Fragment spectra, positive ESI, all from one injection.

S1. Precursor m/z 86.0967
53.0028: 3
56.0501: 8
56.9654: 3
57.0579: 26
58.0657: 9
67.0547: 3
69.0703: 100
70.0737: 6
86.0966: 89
The ion is C5H12N+. Estimated probability 1.00. RT 0.3 min.
Annotated peaks: 56.0501 C3H6N+; 58.0657 C3H8N+; 69.0703 C5H9+; 86.0966 C5H12N+ (precursor)

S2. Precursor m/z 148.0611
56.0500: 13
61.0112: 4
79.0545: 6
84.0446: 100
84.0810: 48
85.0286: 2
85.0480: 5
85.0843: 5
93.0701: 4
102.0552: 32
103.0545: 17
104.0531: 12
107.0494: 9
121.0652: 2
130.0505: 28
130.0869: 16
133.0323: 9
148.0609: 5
C5H9NO4, seen as [M+H]+; assigned to glutamic acid, NC(CCC(=O)O)C(=O)O. Estimated probability 0.98. RT 0.5 min.
Candidates for C5H9NO4 [M+H]+, with the chance of each: glutamic acid, NC(CCC(=O)O)C(=O)O: 98%; other: 2%
Annotated peaks: 56.0500 C3H6N+; 84.0446 C4H6NO+; 102.0552 C4H8NO2+; 130.0505 C5H8NO3+; 148.0609 C5H10NO4+ (precursor)

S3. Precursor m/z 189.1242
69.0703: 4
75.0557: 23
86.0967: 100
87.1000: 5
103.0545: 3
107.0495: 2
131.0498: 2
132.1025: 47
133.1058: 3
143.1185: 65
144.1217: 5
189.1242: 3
C8H17N2O3+; most likely C8H16N2O3 as [M+H]+. No structure assigned. Estimated probability 0.96. RT 0.6 min.
Candidates for C8H16N2O3 [M+H]+, with the chance of each: Gly-Ile, CCC(C)C(NC(=O)CN)C(=O)O: 15%; Gly-Leu, CC(C)CC(NC(=O)CN)C(=O)O: 12%; other: 73%
Annotated peaks: 75.0557 C2H7N2O+; 86.0967 C5H12N+; 132.1025 C6H14NO2+; 143.1185 C7H15N2O+; 189.1242 C8H17N2O3+ (precursor)

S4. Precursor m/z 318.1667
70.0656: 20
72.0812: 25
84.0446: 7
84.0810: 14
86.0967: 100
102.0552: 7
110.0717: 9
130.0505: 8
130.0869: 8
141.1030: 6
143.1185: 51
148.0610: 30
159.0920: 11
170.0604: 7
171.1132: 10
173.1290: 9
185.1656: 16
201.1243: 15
C13H24N3O6+; most likely C13H23N3O6 as [M+H]+. No structure assigned. Estimated probability 0.97. RT 0.6 min.
Annotated peaks: 70.0656 C4H8N+; 72.0812 C4H10N+; 84.0446 C4H6NO+; 84.0810 C5H10N+; 86.0967 C5H12N+; 102.0552 C4H8NO2+; 110.0717 C5H8N3+; 130.0505 C5H8NO3+; 130.0869 C6H12NO2+; 141.1030 C7H13N2O+; 143.1185 C7H15N2O+; 148.0610 C5H10NO4+; 159.0920 C10H11N2+; 170.0604 C11H8NO+; 171.1132 C8H15N2O2+; 173.1290 C8H17N2O2+; 185.1656 C10H21N2O+; 201.1243 C9H17N2O3+

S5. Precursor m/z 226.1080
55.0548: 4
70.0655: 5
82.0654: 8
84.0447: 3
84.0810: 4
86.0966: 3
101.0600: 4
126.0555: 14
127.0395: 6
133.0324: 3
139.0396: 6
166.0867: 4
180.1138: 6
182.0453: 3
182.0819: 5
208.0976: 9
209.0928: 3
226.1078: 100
The ion is C11H16NO4+. Estimated probability 0.99. RT 0.7 min.
Annotated peaks: 55.0548 C4H7+; 70.0655 C4H8N+; 82.0654 C5H8N+; 84.0447 C4H6NO+; 84.0810 C5H10N+; 86.0966 C5H12N+; 101.0600 C5H9O2+; 126.0555 C6H8NO2+; 127.0395 C6H7O3+; 139.0396 C7H7O3+; 166.0867 C9H12NO2+; 182.0453 C8H8NO4+; 182.0819 C9H12NO3+; 208.0976 C11H14NO3+; 226.1078 C11H16NO4+ (precursor)

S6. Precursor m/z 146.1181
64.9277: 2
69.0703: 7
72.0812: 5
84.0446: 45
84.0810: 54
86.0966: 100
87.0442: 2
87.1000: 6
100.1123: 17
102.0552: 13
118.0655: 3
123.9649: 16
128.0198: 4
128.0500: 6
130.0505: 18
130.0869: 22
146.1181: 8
The ion is C7H16NO2+. Estimated probability 1.00. RT 0.8 min.
Annotated peaks: 69.0703 C5H9+; 72.0812 C4H10N+; 84.0446 C4H6NO+; 84.0810 C5H10N+; 86.0966 C5H12N+; 100.1123 C6H14N+; 102.0552 C4H8NO2+; 130.0869 C6H12NO2+; 146.1181 C7H16NO2+ (precursor)

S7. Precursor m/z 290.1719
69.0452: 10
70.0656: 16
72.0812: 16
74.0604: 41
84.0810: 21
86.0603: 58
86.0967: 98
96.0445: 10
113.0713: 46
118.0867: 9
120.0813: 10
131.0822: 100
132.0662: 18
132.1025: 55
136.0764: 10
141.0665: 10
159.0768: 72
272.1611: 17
C12H24N3O5+; most likely C12H23N3O5 as [M+H]+. No structure assigned. Class: Carboxylic acids and derivatives. Estimated probability 0.98. RT 0.8 min.
Candidates for C12H23N3O5 [M+H]+, with the chance of each: Gly-Thr-Leu, CC(C)CC(NC(=O)C(NC(=O)CN)C(C)O)C(=O)O: 15%; Gly-Thr-Ile, CCC(C)C(NC(=O)C(NC(=O)CN)C(C)O)C(=O)O: 3%; other: 82%
Annotated peaks: 69.0452 C3H5N2+; 70.0656 C4H8N+; 72.0812 C4H10N+; 74.0604 C3H8NO+; 84.0810 C5H10N+; 86.0603 C4H8NO+; 86.0967 C5H12N+; 96.0445 C5H6NO+; 113.0713 C5H9N2O+; 118.0867 C5H12NO2+; 120.0813 C8H10N+; 131.0822 C5H11N2O2+; 132.0662 C5H10NO3+; 132.1025 C6H14NO2+; 136.0764 C8H10NO+; 141.0665 C6H9N2O2+; 159.0768 C6H11N2O3+; 272.1611 C12H22N3O4+

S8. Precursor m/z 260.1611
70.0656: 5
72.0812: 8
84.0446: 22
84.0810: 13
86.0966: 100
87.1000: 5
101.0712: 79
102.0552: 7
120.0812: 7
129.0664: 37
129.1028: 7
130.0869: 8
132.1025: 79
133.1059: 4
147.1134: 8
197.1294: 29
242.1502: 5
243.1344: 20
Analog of gamma-Glutamylleucine (CC(C)CC(NC(=O)CCC(N)C(=O)O)C(=O)O); mass difference -0.9840, +HN -O. Ion C11H22N3O4+, neutral C11H21N3O4. The formula is firmer than the structure. RT 0.8 min.
Annotated peaks: 84.0446 C4H6NO+; 86.0966 C5H12N+; 101.0712 C4H9N2O+; 102.0552 C4H8NO2+; 129.0664 C5H9N2O2+; 132.1025 C6H14NO2+; 197.1294 C10H17N2O2+; 242.1502 C11H20N3O3+; 243.1344 C11H19N2O4+

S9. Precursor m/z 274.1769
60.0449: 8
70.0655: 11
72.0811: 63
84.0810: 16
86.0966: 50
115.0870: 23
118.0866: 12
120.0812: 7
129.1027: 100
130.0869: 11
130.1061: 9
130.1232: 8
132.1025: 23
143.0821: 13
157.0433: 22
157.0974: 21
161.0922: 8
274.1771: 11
C12H24N3O4+; most likely C12H23N3O4 as [M+H]+. No structure assigned. Estimated probability 0.99. RT 0.9 min.
Candidates for C12H23N3O4 [M+H]+, with the chance of each: Gly-Val-Val, CC(C)C(NC(=O)C(NC(=O)CN)C(C)C)C(=O)O: 6%; Ala-Ala-Ile, CCC(C)C(NC(=O)C(C)NC(=O)C(C)N)C(=O)O: 4%; other: 90%
Annotated peaks: 60.0449 C2H6NO+; 70.0655 C4H8N+; 72.0811 C4H10N+; 84.0810 C5H10N+; 86.0966 C5H12N+; 115.0870 C5H11N2O+; 118.0866 C5H12NO2+; 120.0812 C8H10N+; 129.1027 C6H13N2O+; 130.0869 C6H12NO2+; 130.1232 C7H16NO+; 132.1025 C6H14NO2+; 143.0821 C6H11N2O2+; 157.0974 C7H13N2O2+; 161.0922 C6H13N2O3+; 274.1771 C12H24N3O4+ (precursor)

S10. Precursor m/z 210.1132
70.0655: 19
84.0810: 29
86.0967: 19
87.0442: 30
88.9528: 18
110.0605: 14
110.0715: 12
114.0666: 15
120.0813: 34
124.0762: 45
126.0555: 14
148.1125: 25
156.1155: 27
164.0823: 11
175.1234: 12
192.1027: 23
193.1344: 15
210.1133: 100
C11H16NO3+; most likely C11H15NO3 as [M+H]+. No structure assigned. Estimated probability 0.75. RT 1.0 min.
Annotated peaks: 70.0655 C4H8N+; 84.0810 C5H10N+; 86.0967 C5H12N+; 87.0442 C4H7O2+; 110.0605 C6H8NO+; 120.0813 C8H10N+; 124.0762 C7H10NO+; 126.0555 C6H8NO2+; 148.1125 C10H14N+; 192.1027 C11H14NO2+; 210.1133 C11H16NO3+ (precursor)

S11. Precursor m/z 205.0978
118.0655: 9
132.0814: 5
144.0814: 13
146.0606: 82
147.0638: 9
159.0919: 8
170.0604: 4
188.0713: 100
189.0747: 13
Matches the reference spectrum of Tryptophan. Formula C11H12N2O2, ion [M+H]+, structure NC(Cc1c[nH]c2ccccc12)C(=O)O. Alternative with the same formula: O=C(O)CNCc1c[nH]c2ccccc12. RT 1.0 min.
Annotated peaks: 118.0655 C8H8N+; 132.0814 C9H10N+; 144.0814 C10H10N+; 146.0606 C9H8NO+; 159.0919 C10H11N2+; 170.0604 C11H8NO+; 188.0713 C11H10NO2+

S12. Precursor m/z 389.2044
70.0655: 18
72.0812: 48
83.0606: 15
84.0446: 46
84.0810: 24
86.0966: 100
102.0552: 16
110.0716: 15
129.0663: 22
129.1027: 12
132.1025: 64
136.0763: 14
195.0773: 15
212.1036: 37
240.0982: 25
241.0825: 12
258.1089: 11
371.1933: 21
C16H29N4O7+; most likely C16H28N4O7 as [M+H]+. No structure assigned. Estimated probability 0.98. RT 1.1 min.
Candidates for C16H28N4O7 [M+H]+, with the chance of each: Gln-Glu-Ile, CCC(C)C(NC(=O)C(CCC(=O)O)NC(=O)C(N)CCC(N)=O)C(=O)O: 6%; Glu-Gln-Ile, CCC(C)C(NC(=O)C(CCC(N)=O)NC(=O)C(N)CCC(=O)O)C(=O)O: 4%; other: 90%
Annotated peaks: 70.0655 C4H8N+; 72.0812 C4H10N+; 83.0606 C4H7N2+; 84.0446 C4H6NO+; 84.0810 C5H10N+; 86.0966 C5H12N+; 102.0552 C4H8NO2+; 110.0716 C5H8N3+; 129.0663 C5H9N2O2+; 129.1027 C6H13N2O+; 132.1025 C6H14NO2+; 136.0763 C8H10NO+; 195.0773 C9H11N2O3+; 212.1036 C9H14N3O3+; 240.0982 C10H14N3O4+; 241.0825 C10H13N2O5+; 258.1089 C10H16N3O5+; 371.1933 C16H27N4O6+

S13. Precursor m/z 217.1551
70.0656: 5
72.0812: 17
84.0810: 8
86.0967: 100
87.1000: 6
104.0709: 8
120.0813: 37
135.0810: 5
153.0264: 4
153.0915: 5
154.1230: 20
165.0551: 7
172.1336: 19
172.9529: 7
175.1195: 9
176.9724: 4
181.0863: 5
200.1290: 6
C10H21N2O3+; most likely C10H20N2O3 as [M+H]+. No structure assigned. Estimated probability 0.93. RT 1.3 min.
Annotated peaks: 70.0656 C4H8N+; 72.0812 C4H10N+; 84.0810 C5H10N+; 86.0967 C5H12N+; 104.0709 C4H10NO2+; 120.0813 C8H10N+; 135.0810 C9H11O+; 153.0915 C9H13O2+; 154.1230 C9H16NO+; 172.1336 C9H18NO2+; 200.1290 C10H18NO3+

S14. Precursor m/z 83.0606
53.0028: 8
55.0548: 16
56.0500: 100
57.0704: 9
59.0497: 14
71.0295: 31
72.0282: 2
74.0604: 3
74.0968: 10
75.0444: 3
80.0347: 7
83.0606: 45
C4H7N2+; most likely C4H6N2 as [M+H]+. No structure assigned. Estimated probability 0.97. RT 1.3 min.
Candidates for C4H6N2 [M+H]+, with the chance of each: Fomepizole, Cc1cn[nH]c1: 32%; 4-methylimidazole, Cc1cnc[nH]1: 6%; other: 62%
Annotated peaks: 56.0500 C3H6N+; 83.0606 C4H7N2+ (precursor)

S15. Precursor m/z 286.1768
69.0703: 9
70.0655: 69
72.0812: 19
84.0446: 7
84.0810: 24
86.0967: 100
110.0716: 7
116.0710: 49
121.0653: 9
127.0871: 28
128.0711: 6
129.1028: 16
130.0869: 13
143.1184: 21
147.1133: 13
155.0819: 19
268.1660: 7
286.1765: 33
C13H24N3O4+; most likely C13H23N3O4 as [M+H]+. No structure assigned. Estimated probability 0.92. RT 1.5 min.
Candidates for C13H23N3O4 [M+H]+, with the chance of each: Gly-Pro-Ile, CCC(C)C(NC(=O)C1CCCN1C(=O)CN)C(=O)O: 15%; Gly-Pro-Leu, CC(C)CC(NC(=O)C1CCCN1C(=O)CN)C(=O)O: 10%; other: 75%
Annotated peaks: 69.0703 C5H9+; 70.0655 C4H8N+; 72.0812 C4H10N+; 84.0446 C4H6NO+; 84.0810 C5H10N+; 86.0967 C5H12N+; 110.0716 C5H8N3+; 116.0710 C5H10NO2+; 121.0653 C8H9O+; 127.0871 C6H11N2O+; 128.0711 C6H10NO2+; 129.1028 C6H13N2O+; 130.0869 C6H12NO2+; 143.1184 C7H15N2O+; 147.1133 C6H15N2O2+; 155.0819 C7H11N2O2+; 268.1660 C13H22N3O3+; 286.1765 C13H24N3O4+ (precursor)

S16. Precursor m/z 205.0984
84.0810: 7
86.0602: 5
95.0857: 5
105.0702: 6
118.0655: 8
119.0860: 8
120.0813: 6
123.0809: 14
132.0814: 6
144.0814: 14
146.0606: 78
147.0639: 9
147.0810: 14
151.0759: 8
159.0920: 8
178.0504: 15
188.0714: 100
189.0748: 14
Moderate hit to Tryptophan, NC(Cc1c[nH]c2ccccc12)C(=O)O; C11H12N2O2 as [M+H]+. The formula is firmer than the structure. The spectrum does not separate it from O=C(O)CNCc1c[nH]c2ccccc12. RT 1.5 min.
Annotated peaks: 118.0655 C8H8N+; 132.0814 C9H10N+; 144.0814 C10H10N+; 146.0606 C9H8NO+; 159.0920 C10H11N2+; 188.0714 C11H10NO2+

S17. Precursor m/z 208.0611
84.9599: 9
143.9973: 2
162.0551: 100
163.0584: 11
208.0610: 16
C10H10NO4+; most likely C10H9NO4 as [M+H]+. No structure assigned. Estimated probability 0.92. RT 1.6 min.
Annotated peaks: 162.0551 C9H8NO2+; 208.0610 C10H10NO4+ (precursor)

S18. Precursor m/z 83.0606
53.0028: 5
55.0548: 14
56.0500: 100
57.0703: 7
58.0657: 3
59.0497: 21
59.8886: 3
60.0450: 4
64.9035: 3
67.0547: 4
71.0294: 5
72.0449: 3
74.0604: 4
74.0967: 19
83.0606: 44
C4H7N2+; most likely C4H6N2 as [M+H]+. No structure assigned. Estimated probability 0.95. RT 1.7 min.
Candidates for C4H6N2 [M+H]+, with the chance of each: Fomepizole, Cc1cn[nH]c1: 31%; 4-methylimidazole, Cc1cnc[nH]1: 6%; other: 63%
Annotated peaks: 56.0500 C3H6N+; 83.0606 C4H7N2+ (precursor)

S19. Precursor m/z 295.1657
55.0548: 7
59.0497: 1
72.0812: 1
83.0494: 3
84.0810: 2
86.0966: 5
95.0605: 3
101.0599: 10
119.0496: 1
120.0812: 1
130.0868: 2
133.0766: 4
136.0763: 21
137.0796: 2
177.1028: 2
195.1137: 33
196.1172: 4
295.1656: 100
The ion is C15H23N2O4+. Estimated probability 1.00. RT 1.7 min.
Annotated peaks: 55.0548 C4H7+; 83.0494 C5H7O+; 84.0810 C5H10N+; 86.0966 C5H12N+; 95.0605 C5H7N2+; 101.0599 C5H9O2+; 130.0868 C6H12NO2+; 133.0766 C8H9N2+; 136.0763 C8H10NO+; 177.1028 C10H13N2O+; 195.1137 C10H15N2O2+; 295.1656 C15H23N2O4+ (precursor)

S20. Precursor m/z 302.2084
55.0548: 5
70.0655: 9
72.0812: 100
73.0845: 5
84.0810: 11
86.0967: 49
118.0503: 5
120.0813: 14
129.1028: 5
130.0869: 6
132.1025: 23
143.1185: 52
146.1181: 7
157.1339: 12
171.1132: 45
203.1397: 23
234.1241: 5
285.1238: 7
C14H28N3O4+; most likely C14H27N3O4 as [M+H]+. No structure assigned. Estimated probability 0.96. RT 1.9 min.
Candidates for C14H27N3O4 [M+H]+, with the chance of each: Ala-Val-Ile, CCC(C)C(NC(=O)C(NC(=O)C(C)N)C(C)C)C(=O)O: 17%; Ala-Val-Leu, CC(C)CC(NC(=O)C(NC(=O)C(C)N)C(C)C)C(=O)O: 12%; other: 71%
Annotated peaks: 55.0548 C4H7+; 70.0655 C4H8N+; 72.0812 C4H10N+; 84.0810 C5H10N+; 86.0967 C5H12N+; 118.0503 C4H8NO3+; 120.0813 C8H10N+; 129.1028 C6H13N2O+; 130.0869 C6H12NO2+; 132.1025 C6H14NO2+; 143.1185 C7H15N2O+; 146.1181 C7H16NO2+; 157.1339 C8H17N2O+; 171.1132 C8H15N2O2+; 203.1397 C9H19N2O3+

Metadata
Organism or sample type: Mus musculus
Instrument: Q-Exactive
Material: feces
Genotype: Apoe knockout
Title: ApoEKO IHC mousegut
Accession: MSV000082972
